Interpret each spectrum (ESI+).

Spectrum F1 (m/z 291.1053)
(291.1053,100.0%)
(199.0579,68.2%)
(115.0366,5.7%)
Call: Likely formula C10H20O8 ([M+Na]+, ion C10H20NaO8+). (p = 0.96). CE 15.
Peak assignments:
115.0366 C3H8NaO3+
199.0579 C7H12NaO5+
291.1053 C10H20NaO8+ (precursor)
Structure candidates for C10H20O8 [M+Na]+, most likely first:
COC1C(O)C(CO)OC(OCC(O)CO)C1O 0.19
COC1C(CO)OC(OCC(O)CO)C(O)C1O 0.06
COC1C(OCC(O)CO)OC(CO)C(O)C1O 0.06
COCC1OC(OCC(O)CO)C(O)C(O)C1O (in silico) 0.03
none of these 0.66

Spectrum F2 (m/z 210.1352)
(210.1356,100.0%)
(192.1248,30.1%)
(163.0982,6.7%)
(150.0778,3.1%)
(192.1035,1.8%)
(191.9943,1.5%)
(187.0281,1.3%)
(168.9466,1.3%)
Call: Likely formula C9H15N5O ([M+H]+, ion C9H16N5O+). (p = 0.95). CE 20.
Peak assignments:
150.0778 C6H8N5+
163.0982 C8H11N4+
192.1248 C9H14N5+
210.1356 C9H16N5O+ (precursor)
Structure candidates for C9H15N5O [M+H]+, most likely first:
minoxidil, N=c1nc(N2CCCCC2)cc(N)n1O 0.38
none of these 0.62

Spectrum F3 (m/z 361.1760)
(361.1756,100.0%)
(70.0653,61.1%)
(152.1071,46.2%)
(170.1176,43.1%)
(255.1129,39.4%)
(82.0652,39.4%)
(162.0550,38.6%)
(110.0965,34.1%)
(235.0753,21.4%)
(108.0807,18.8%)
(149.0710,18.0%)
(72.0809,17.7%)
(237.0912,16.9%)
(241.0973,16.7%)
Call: Tentative composition C19H25N2O5+. (p = 0.56). CE 50.
Peak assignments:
70.0653 C4H8N+
72.0809 C4H10N+
82.0652 C5H8N+
108.0807 C7H10N+
110.0965 C7H12N+
149.0710 C8H9N2O+
152.1071 C9H14NO+
162.0550 C9H8NO2+
170.1176 C9H16NO2+
235.0753 C16H11O2+
237.0912 C16H13O2+
241.0973 C14H13N2O2+
255.1129 C15H15N2O2+
361.1756 C19H25N2O5+ (precursor)

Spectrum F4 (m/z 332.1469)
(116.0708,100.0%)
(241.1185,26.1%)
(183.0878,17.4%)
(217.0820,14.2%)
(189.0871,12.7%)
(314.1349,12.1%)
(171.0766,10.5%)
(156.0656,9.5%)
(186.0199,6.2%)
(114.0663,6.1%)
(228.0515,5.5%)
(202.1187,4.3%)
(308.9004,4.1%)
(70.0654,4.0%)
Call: Likely formula C13H21N3O7 ([M+H]+, ion C13H22N3O7+). (p = 0.98). CE 20.
Peak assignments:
70.0654 C4H8N+
114.0663 C4H8N3O+
116.0708 C5H10NO2+
156.0656 C7H10NO3+
171.0766 C7H11N2O3+
189.0871 C7H13N2O4+
202.1187 C8H16N3O3+
217.0820 C8H13N2O5+
228.0515 C9H10NO6+
241.1185 C11H17N2O4+
314.1349 C13H20N3O6+

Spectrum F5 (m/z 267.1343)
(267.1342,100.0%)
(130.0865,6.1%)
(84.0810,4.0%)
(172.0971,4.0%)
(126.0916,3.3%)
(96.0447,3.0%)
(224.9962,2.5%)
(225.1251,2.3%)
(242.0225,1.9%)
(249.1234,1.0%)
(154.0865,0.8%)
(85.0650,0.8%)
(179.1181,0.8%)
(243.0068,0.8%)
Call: Likely formula C13H18N2O4 ([M+H]+, ion C13H19N2O4+). (p = 0.74). CE 20.
Peak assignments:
84.0810 C5H10N+
85.0650 C5H9O+
96.0447 C5H6NO+
126.0916 C7H12NO+
130.0865 C6H12NO2+
154.0865 C8H12NO2+
172.0971 C8H14NO3+
179.1181 C10H15N2O+
249.1234 C13H17N2O3+
267.1342 C13H19N2O4+ (precursor)

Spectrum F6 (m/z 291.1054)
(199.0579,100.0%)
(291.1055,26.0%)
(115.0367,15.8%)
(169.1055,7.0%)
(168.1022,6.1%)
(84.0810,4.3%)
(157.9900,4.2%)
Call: Likely formula C10H20O8 ([M+Na]+, ion C10H20NaO8+). (p = 0.95). CE 25.
Peak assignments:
115.0367 C3H8NaO3+
199.0579 C7H12NaO5+
291.1055 C10H20NaO8+ (precursor)
Structure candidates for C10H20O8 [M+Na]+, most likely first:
COC1C(O)C(CO)OC(OCC(O)CO)C1O 0.19
COC1C(CO)OC(OCC(O)CO)C(O)C1O 0.06
COC1C(OCC(O)CO)OC(CO)C(O)C1O 0.06
COCC1OC(OCC(O)CO)C(O)C(O)C1O (in silico) 0.03
none of these 0.66

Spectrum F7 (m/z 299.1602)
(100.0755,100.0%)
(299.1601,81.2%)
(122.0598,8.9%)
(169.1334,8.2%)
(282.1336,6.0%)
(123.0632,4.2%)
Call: Tentative composition C14H23N2O5+. (p = 0.54). CE 20.
Peak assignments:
100.0755 C5H10NO+
122.0598 C7H8NO+
169.1334 C9H17N2O+
282.1336 C14H20NO5+
299.1601 C14H23N2O5+ (precursor)

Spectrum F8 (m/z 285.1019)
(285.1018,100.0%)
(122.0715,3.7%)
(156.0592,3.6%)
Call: Likely formula C11H16N4O3S ([M+H]+, ion C11H17N4O3S+). Likely class: Carboxylic acids and derivatives. (p = 0.97). CE 10.
Peak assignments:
122.0715 C6H8N3+
156.0592 C6H10N3S+
285.1018 C11H17N4O3S+ (precursor)
Structure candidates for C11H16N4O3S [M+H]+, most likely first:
CC(=O)NC(CSCc1cnc(C)nc1N)C(=O)O (in silico) 0.23
none of these 0.77

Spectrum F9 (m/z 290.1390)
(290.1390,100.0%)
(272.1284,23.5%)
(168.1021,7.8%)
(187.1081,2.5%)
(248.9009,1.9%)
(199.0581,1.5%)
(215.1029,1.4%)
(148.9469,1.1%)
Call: Ion formula C16H20NO4+; adduct and structure open. (p = 0.92). CE 15.
Peak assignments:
168.1021 C9H14NO2+
272.1284 C16H18NO3+
290.1390 C16H20NO4+ (precursor)

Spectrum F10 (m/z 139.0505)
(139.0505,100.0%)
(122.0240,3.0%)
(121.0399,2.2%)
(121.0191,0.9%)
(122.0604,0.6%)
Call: Likely formula C6H6N2O2 ([M+H]+, ion C6H7N2O2+). (p = 0.98). CE 10.
Peak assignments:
121.0399 C6H5N2O+
122.0240 C6H4NO2+
139.0505 C6H7N2O2+ (precursor)
Structure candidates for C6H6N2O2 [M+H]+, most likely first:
6-aminonicotinic acid, Nc1ccc(C(=O)O)cn1 0.30
2-aminonicotinic acid, Nc1ncccc1C(=O)O 0.08
none of these 0.62

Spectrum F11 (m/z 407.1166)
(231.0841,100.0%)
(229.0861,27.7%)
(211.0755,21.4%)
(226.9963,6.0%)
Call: Likely formula C14H24O12 ([M+Na]+, ion C14H24NaO12+). (p = 0.93). CE 40.
Peak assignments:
211.0755 C14H11O2+
231.0841 C8H16NaO6+
Structure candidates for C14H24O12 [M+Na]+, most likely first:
CCOC1OC(CO)C(O)C(O)C1OC1OC(C(=O)O)C(O)C(O)C1O (in silico) 0.08
CCOC1OC(CO)C(O)C(OC2OC(C(=O)O)C(O)C(O)C2O)C1O (in silico) 0.04
none of these 0.88

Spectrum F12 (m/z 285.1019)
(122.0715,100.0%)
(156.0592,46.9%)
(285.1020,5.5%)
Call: Likely formula C11H16N4O3S ([M+H]+, ion C11H17N4O3S+). Likely class: Carboxylic acids and derivatives. (p = 0.97). CE 30.
Peak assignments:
122.0715 C6H8N3+
156.0592 C6H10N3S+
285.1020 C11H17N4O3S+ (precursor)
Structure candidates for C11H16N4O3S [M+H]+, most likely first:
CC(=O)NC(CSCc1cnc(C)nc1N)C(=O)O (in silico) 0.23
none of these 0.77

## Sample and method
Species named by the depositors: Homo sapiens
Dataset: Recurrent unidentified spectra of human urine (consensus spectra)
